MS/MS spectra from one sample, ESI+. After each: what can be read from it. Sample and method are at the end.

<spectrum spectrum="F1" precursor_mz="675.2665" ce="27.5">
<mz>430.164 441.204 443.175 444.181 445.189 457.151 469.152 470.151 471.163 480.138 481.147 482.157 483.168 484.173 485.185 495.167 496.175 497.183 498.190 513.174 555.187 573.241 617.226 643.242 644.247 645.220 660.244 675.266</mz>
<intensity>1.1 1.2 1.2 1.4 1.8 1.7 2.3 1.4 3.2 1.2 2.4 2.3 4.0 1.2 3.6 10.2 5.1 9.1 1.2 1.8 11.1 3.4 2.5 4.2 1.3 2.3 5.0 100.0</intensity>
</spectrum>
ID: Unknown.

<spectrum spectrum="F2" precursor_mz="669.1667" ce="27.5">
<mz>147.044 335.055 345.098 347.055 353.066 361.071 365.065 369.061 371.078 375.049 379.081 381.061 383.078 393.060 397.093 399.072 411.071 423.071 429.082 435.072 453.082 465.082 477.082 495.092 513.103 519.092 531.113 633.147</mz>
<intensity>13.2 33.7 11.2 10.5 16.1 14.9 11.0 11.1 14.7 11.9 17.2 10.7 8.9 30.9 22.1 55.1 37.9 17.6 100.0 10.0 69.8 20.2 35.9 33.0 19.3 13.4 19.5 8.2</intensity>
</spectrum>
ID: Unknown.

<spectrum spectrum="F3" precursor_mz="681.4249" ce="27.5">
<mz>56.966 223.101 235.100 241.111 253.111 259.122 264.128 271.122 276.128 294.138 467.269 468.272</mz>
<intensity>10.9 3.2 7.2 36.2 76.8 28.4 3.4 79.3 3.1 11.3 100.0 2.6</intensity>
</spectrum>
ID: No confident match or formula.

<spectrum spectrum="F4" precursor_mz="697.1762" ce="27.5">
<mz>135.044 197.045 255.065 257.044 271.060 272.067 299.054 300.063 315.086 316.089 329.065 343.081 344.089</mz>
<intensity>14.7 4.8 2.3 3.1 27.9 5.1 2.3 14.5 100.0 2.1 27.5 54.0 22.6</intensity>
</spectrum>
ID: No annotation.

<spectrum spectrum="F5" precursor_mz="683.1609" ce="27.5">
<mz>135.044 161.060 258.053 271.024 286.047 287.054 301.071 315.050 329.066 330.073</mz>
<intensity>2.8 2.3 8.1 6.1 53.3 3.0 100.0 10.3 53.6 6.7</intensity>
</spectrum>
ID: No confident match or formula.

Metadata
Organism listed for the study: Zanthoxylum armatum
Acquired on: Q Exactive
Title: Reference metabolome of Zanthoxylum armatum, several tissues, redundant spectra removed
